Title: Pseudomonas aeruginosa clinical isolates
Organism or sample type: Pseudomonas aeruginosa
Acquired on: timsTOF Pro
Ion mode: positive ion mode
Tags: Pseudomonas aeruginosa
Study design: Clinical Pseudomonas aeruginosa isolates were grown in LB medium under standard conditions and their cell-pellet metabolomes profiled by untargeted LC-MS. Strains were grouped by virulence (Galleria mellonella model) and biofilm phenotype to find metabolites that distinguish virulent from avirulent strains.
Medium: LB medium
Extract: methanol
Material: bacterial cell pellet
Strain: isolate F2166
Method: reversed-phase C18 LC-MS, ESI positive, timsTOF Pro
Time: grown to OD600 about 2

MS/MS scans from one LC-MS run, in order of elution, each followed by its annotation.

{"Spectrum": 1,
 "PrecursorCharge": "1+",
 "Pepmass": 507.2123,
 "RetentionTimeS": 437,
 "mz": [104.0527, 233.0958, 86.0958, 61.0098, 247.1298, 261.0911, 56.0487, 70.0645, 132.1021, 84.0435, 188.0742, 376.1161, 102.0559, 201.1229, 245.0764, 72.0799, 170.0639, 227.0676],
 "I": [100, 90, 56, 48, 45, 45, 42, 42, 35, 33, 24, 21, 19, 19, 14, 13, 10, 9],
 "annotation": ["C4H10NS+", "", "C5H12N+", "C2H5S+", "C10H19N2O5+", "", "C3H6N+", "C4H8N+", "C6H14NO2+", "", "C8H14NO2S+", "C14H22N3O7S+", "C4H8NO2+", "C9H17N2O3+", "C9H13N2O6+", "C4H10N+", "C8H12NOS+", "C9H11N2O5+"]}
Result: Likely formula C20H34N4O9S ([M+H]+, ion C20H35N4O9S+). Class: Polypeptides. Estimated probability 0.99.
Ranked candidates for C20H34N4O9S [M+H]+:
- 5% CCC(C)C(NC(=O)C(CC(=O)O)NC(=O)C(CCC(=O)O)NC(=O)C(N)CCSC)C(=O)O (in silico)
- 5% CSCCC(N)C(=O)NC(CCC(=O)O)C(=O)NC(CC(=O)O)C(=O)NC(CC(C)C)C(=O)O (in silico)
- 90% other

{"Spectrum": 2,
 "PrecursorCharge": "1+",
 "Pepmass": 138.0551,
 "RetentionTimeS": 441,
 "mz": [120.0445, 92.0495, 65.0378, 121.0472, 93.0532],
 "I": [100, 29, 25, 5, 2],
 "annotation": ["C7H6NO+ (loss of H2O)", "C6H6N+ (loss of CH2O2)", "C5H5+ (loss of C2H3NO2)", "", ""]}
Result: Composition C7H8NO2+; not identified further. Class: Benzene and substituted derivatives. Estimated probability 1.00.

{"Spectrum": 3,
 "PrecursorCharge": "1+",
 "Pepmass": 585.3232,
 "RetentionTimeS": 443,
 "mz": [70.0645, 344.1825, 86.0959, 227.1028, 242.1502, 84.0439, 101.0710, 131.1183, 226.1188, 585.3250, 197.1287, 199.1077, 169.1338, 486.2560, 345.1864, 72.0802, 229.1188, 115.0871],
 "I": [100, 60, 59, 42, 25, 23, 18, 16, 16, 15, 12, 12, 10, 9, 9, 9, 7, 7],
 "annotation": ["C4H8N+", "C15H26N3O6+", "C5H12N+", "C10H15N2O4+", "C11H20N3O3+", "C4H6NO+", "C4H9N2O+", "C6H15N2O+", "C10H16N3O3+", "C26H45N6O9+ (precursor)", "C10H17N2O2+", "C9H15N2O3+", "C9H17N2O+", "C21H36N5O8+ (loss of C5H9NO)", "", "C4H10N+", "", "C5H11N2O+"]}
Result: Likely formula C26H44N6O9 ([M+H]+, ion C26H45N6O9+). Class: Carboxylic acids and derivatives. Estimated probability 0.96.
Ranked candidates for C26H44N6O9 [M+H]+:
- 10% CC(C)CC(N)C(=O)NC(CCC(N)=O)C(=O)N1CCCC1C(=O)NC(CCC(=O)O)C(=O)NC(C(=O)O)C(C)C (in silico)
- 90% other

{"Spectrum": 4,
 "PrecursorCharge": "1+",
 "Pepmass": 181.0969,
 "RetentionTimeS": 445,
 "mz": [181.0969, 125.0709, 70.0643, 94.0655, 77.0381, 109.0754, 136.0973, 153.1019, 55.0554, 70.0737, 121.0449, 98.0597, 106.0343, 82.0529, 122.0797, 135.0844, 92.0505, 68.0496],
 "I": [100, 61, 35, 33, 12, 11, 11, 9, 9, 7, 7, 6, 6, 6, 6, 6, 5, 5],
 "annotation": ["C9H13N2O2+ (precursor)", "C6H9N2O+ (loss of C3H4O)", "C4H8N+", "C6H8N+ (loss of C3H5NO2)", "C6H5+", "C6H9N2+ (loss of C3H4O2)", "", "C8H13N2O+ (loss of CO)", "", "", "", "C5H8NO+ (loss of C4H5NO)", "", "", "", "", "C6H6N+ (loss of C3H7NO2)", "C4H6N+"]}
Result: Composition C9H13N2O2+; not identified further. Possibly formed in the source. Estimated probability 0.92.

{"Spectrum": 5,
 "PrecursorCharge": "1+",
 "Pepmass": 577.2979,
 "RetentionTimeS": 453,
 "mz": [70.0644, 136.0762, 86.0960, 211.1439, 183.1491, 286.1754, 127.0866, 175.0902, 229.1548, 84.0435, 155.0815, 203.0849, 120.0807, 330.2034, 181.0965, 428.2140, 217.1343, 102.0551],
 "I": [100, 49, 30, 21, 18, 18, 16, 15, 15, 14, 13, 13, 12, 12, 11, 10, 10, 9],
 "annotation": ["C4H8N+", "C8H10NO+", "C5H12N+", "C11H19N2O2+", "C10H19N2O+", "C13H24N3O4+", "C6H11N2O+", "", "C11H21N2O3+", "", "C7H11N2O2+", "C16H11+", "C8H10N+", "C15H28N3O5+", "C9H13N2O2+", "C18H30N5O7+", "C13H17N2O+", "C4H8NO2+"]}
Result: Likely formula C27H40N6O8 ([M+H]+, ion C27H41N6O8+). Estimated probability 0.98.

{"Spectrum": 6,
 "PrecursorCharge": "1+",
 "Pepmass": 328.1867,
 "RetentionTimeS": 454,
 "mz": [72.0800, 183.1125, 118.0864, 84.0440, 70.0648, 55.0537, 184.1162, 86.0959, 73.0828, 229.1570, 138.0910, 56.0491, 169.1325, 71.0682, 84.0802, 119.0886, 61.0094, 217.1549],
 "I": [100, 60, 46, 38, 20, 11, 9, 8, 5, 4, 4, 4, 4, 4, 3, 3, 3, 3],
 "annotation": ["C4H10N+", "C9H15N2O2+", "C5H12NO2+", "C4H6NO+", "C4H8N+", "C4H7+", "", "C5H12N+", "", "", "C8H12NO+", "C3H6N+", "", "", "", "", "", ""]}
Result: Likely formula C15H25N3O5 ([M+H]+, ion C15H26N3O5+). Estimated probability 0.90.
Ranked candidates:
- 19% CC(C)C(NC(=O)C(NC(=O)C1CCC(=O)N1)C(C)C)C(=O)O as [M+H]+ (in silico)
- 11% Glu-Val-Val, CC(C)C(NC(=O)C(NC(=O)C(N)CCC(=O)O)C(C)C)C(=O)O as [M+H-H2O]+
- 70% other

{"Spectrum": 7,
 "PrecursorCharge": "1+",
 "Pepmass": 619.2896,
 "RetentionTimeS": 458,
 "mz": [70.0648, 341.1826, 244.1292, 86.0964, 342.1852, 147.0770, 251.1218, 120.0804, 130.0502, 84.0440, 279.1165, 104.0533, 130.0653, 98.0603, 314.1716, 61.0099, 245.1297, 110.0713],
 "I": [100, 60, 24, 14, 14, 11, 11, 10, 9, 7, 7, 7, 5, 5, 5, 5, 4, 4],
 "annotation": ["C4H8N+", "C15H25N4O5+", "C10H18N3O4+", "C5H12N+", "", "C5H11N2O3+", "C13H19N2OS+", "C8H10N+", "C5H8NO3+", "C4H6NO+", "", "C4H10NS+", "C9H8N+", "C5H8NO+", "C14H24N3O5+", "C2H5S+", "", "C5H8N3+"]}
Result: Likely formula C29H42N6O7S ([M+H]+, ion C29H43N6O7S+). Class: Polypeptides. Estimated probability 0.96.
Ranked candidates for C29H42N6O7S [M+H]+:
- 23% CSCCC(N)C(=O)NC(Cc1ccccc1)C(=O)N1CCCC1C(=O)N1CCCC1C(=O)NC(CCC(N)=O)C(=O)O (in silico)
- 77% other

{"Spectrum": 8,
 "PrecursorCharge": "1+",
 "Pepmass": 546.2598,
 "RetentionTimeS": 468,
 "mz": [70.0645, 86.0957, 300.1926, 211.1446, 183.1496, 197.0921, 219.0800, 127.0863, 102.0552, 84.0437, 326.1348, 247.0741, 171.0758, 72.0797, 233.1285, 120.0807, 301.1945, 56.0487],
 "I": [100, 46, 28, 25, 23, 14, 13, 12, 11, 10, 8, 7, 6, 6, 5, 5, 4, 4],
 "annotation": ["C4H8N+", "C5H12N+", "C14H26N3O4+", "C11H19N2O2+", "C10H19N2O+", "C9H13N2O3+", "", "C6H11N2O+", "C4H8NO2+", "C4H6NO+", "C14H20N3O6+", "", "C7H11N2O3+", "", "C13H17N2O2+", "C8H10N+", "", "C3H6N+"]}
Result: Likely formula C23H39N5O8S ([M+H]+, ion C23H40N5O8S+). Class: Polypeptides. Estimated probability 0.93.

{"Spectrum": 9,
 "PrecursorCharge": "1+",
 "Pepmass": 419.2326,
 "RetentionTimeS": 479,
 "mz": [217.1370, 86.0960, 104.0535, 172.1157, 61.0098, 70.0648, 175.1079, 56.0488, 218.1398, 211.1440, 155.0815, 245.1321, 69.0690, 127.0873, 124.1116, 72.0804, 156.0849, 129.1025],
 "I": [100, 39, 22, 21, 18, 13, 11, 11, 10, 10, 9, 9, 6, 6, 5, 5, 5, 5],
 "annotation": ["C10H21N2OS+", "C5H12N+", "C4H10NS+", "C9H18NS+", "C2H5S+", "C4H8N+", "C7H15N2O3+", "C3H6N+", "", "C11H19N2O2+", "C7H11N2O2+", "C11H21N2O2S+", "C5H9+", "C6H11N2O+", "C8H14N+", "C4H10N+", "C8H14NS+", "C6H13N2O+"]}
Result: Likely formula C18H34N4O5S ([M+H]+, ion C18H35N4O5S+). Class: Polypeptides. Estimated probability 0.96.
Ranked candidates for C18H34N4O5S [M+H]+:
- 7% CSCCC(N)C(=O)NC(CC(C)C)C(=O)NCC(=O)NC(C(=O)O)C(C)C (in silico)
- 5% CCC(C)C(NC(=O)C(N)CCSC)C(=O)NCC(=O)NC(C(=O)O)C(C)C (in silico)
- 88% other

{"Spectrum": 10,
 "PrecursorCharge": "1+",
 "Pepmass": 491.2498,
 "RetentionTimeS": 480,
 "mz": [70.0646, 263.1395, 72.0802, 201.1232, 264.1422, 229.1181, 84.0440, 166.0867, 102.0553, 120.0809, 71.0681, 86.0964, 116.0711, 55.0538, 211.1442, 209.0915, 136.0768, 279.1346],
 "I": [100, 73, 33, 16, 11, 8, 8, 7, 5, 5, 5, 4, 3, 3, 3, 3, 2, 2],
 "annotation": ["C4H8N+", "C14H19N2O3+", "C4H10N+", "C9H17N2O3+", "", "C10H17N2O4+", "C4H6NO+", "C9H12NO2+", "C4H8NO2+", "C8H10N+", "", "", "", "", "", "", "", ""]}
Result: Composition C24H35N4O7+; not identified further. Class: Carboxylic acids and derivatives. Estimated probability 1.00.

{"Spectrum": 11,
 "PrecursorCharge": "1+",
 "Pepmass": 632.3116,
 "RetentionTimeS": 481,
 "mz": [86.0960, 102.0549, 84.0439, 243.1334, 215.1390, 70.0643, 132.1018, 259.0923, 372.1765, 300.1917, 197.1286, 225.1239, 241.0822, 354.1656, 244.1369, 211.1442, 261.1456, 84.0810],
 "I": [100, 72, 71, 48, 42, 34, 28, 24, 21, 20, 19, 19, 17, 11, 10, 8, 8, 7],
 "annotation": ["C5H12N+", "C4H8NO2+", "C4H6NO+", "C11H19N2O4+", "C10H19N2O3+", "C4H8N+", "C6H14NO2+", "C10H15N2O6+", "C16H26N3O7+", "C14H26N3O4+", "C10H17N2O2+", "C11H17N2O3+", "C10H13N2O5+", "C16H24N3O6+", "", "C11H19N2O2+", "C11H21N2O5+", "C5H10N+"]}
Result: Likely formula C27H45N5O12 ([M+H]+, ion C27H46N5O12+). Estimated probability 0.95.

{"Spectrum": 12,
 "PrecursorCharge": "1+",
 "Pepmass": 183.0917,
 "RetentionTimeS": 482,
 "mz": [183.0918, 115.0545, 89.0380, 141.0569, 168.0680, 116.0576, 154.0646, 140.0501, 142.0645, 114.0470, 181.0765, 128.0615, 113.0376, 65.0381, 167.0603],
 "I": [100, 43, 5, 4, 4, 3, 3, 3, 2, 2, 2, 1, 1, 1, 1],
 "annotation": ["C12H11N2+ (precursor)", "C9H7+ (loss of C3H4N2)", "C7H5+ (loss of C5H6N2)", "C10H7N+•", "C11H8N2+•", "", "C11H8N+ (loss of CH3N)", "C10H6N+ (loss of C2H5N)", "C10H8N+ (loss of C2H3N)", "", "", "", "", "", "C11H7N2+ (loss of CH4)"]}
Result: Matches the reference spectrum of Harman. Formula C12H10N2, ion [M+H]+, structure Cc1nccc2c1[nH]c1ccccc12. Compound class: Alkaloids and derivatives / Harmala alkaloids.

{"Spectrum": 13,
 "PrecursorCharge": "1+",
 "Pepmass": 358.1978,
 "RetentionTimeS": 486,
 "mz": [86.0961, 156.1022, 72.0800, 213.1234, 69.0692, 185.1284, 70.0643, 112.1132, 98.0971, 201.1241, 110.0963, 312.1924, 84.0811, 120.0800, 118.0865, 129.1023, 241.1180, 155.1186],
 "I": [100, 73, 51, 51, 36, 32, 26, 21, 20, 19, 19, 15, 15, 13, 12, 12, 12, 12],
 "annotation": ["C5H12N+", "C8H14NO2+", "C4H10N+", "C10H17N2O3+", "C5H9+", "C9H17N2O2+", "C4H8N+", "", "C6H12N+", "C9H17N2O3+", "C7H12N+", "C15H26N3O4+ (loss of CH2O2)", "C5H10N+", "C8H10N+", "C5H12NO2+", "C6H13N2O+", "C11H17N2O4+", "C8H15N2O+"]}
Result: Likely formula C16H27N3O6 ([M+H]+, ion C16H28N3O6+). Estimated probability 0.95.

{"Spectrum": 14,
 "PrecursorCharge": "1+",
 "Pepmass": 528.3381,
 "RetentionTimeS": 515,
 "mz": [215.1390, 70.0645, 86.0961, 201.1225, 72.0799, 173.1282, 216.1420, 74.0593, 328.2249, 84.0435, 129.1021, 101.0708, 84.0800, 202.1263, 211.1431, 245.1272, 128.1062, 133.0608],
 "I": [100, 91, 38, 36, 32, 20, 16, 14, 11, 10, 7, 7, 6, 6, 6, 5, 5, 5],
 "annotation": ["C10H19N2O3+", "C4H8N+", "C5H12N+", "", "C4H10N+", "C8H17N2O2+", "", "C3H8NO+", "", "C4H6NO+", "C6H13N2O+", "C4H9N2O+", "C5H10N+", "", "", "", "C7H14NO+", "C4H9N2O3+"]}
Result: Likely formula C25H45N5O7 ([M+H]+, ion C25H46N5O7+). Class: Polypeptides. Estimated probability 0.97.

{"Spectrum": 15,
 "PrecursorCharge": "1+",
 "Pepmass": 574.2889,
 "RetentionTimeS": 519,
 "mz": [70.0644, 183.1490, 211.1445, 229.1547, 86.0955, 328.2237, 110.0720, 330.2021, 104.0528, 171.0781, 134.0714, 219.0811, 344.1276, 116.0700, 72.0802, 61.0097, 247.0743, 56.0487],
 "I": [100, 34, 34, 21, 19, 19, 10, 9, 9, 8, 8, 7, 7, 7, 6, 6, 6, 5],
 "annotation": ["C4H8N+", "C10H19N2O+", "C11H19N2O2+", "C11H21N2O3+", "C5H12N+", "C16H30N3O4+", "C5H8N3+", "C15H28N3O5+", "C4H10NS+", "", "C7H8N3+", "C16H11O+", "C14H22N3O5S+", "C5H10NO2+", "C4H10N+", "C2H5S+", "C9H15N2O4S+", "C3H6N+"]}
Result: Likely formula C25H43N5O8S ([M+H]+, ion C25H44N5O8S+). Estimated probability 0.97.

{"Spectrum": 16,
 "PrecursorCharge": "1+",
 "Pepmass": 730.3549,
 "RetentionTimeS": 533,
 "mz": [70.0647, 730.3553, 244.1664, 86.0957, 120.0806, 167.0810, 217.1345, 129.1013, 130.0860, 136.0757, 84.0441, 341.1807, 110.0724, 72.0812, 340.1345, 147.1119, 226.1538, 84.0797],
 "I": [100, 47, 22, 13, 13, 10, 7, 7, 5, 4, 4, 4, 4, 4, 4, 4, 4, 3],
 "annotation": ["C4H8N+", "C35H52N7O8S+ (precursor)", "C11H22N3O3+", "C5H12N+", "C8H10N+", "C8H11N2O2+", "C13H17N2O+", "", "C6H12NO2+", "C8H10NO+", "C4H6NO+", "", "", "C4H10N+", "", "", "", ""]}
Result: Composition C35H52N7O8S+; not identified further. Class: Polypeptides. Estimated probability 0.99.

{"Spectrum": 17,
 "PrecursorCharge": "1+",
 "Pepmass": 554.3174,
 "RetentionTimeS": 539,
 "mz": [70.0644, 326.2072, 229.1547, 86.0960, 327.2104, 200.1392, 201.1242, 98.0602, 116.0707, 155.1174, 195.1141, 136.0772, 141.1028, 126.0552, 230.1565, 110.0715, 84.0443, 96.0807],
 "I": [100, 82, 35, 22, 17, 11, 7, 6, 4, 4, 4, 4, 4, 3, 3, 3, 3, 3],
 "annotation": ["C4H8N+", "C16H28N3O4+", "C11H21N2O3+", "C5H12N+", "", "C9H18N3O2+", "C9H17N2O3+", "C5H8NO+", "C5H10NO2+", "", "", "", "", "", "", "", "", ""]}
Result: Likely formula C26H43N5O8 ([M+H]+, ion C26H44N5O8+). Class: Polypeptides. Estimated probability 1.00.
Ranked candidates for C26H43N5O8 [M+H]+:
- 11% CCC(C)C(NC(=O)C1CCCN1C(=O)C1CCCN1C(=O)C(NC(=O)C(N)CC(=O)O)C(C)CC)C(=O)O (in silico)
- 89% other

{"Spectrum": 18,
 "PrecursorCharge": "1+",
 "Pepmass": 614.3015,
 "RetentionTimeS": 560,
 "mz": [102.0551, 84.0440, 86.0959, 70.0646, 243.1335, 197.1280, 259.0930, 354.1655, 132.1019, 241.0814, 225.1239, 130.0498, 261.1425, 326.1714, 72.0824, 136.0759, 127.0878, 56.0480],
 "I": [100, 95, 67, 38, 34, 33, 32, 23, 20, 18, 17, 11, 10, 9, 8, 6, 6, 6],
 "annotation": ["C4H8NO2+", "C4H6NO+", "C5H12N+", "C4H8N+", "C11H19N2O4+", "C10H17N2O2+", "C10H15N2O6+", "C16H24N3O6+", "C6H14NO2+", "C10H13N2O5+", "C11H17N2O3+", "C5H8NO3+", "", "C15H24N3O5+", "", "C8H10NO+", "", ""]}
Result: Likely formula C27H43N5O11 ([M+H]+, ion C27H44N5O11+). Class: Polypeptides. Estimated probability 0.93.
Ranked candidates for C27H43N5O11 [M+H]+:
- 11% CC(C)CC(NC(=O)C(CCC(=O)O)NC(=O)C(CCC(=O)O)NC(=O)C(CC(C)C)NC(=O)C1CCC(=O)N1)C(=O)O (in silico)
- 5% CCC(C)C(NC(=O)C(CCC(=O)O)NC(=O)C(CCC(=O)O)NC(=O)C(NC(=O)C1CCC(=O)N1)C(C)CC)C(=O)O (in silico)
- 84% other

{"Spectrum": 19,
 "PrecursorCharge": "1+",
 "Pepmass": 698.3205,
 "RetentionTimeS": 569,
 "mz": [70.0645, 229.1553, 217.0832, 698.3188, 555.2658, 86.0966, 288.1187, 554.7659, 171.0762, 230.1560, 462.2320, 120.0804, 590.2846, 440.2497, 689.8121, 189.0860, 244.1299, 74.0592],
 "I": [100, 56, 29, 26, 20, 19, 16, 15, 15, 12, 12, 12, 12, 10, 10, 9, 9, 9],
 "annotation": ["C4H8N+", "C11H21N2O3+", "C9H9N6O+", "C36H41FN9O5+ (precursor)", "", "C5H12N+", "", "", "C7H11N2O3+", "", "", "C8H10N+", "C29H36N9O5+", "C29H31FN3+", "", "", "", "C3H8NO+"]}
Result: Level 4: C36H40FN9O5 | [M+H]+.

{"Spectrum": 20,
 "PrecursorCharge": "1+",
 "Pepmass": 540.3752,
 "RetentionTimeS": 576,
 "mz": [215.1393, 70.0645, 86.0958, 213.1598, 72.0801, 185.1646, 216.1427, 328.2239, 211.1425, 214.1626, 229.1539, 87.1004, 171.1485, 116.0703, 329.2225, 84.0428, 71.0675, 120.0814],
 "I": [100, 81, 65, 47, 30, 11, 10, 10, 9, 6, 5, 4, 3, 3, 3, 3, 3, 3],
 "annotation": ["C10H19N2O3+", "C4H8N+", "C5H12N+", "C11H21N2O2+", "C4H10N+", "C10H21N2O+", "", "C16H30N3O4+", "", "", "", "", "", "", "", "", "", ""]}
Result: Likely formula C27H49N5O6 ([M+H]+, ion C27H50N5O6+). Estimated probability 0.95.
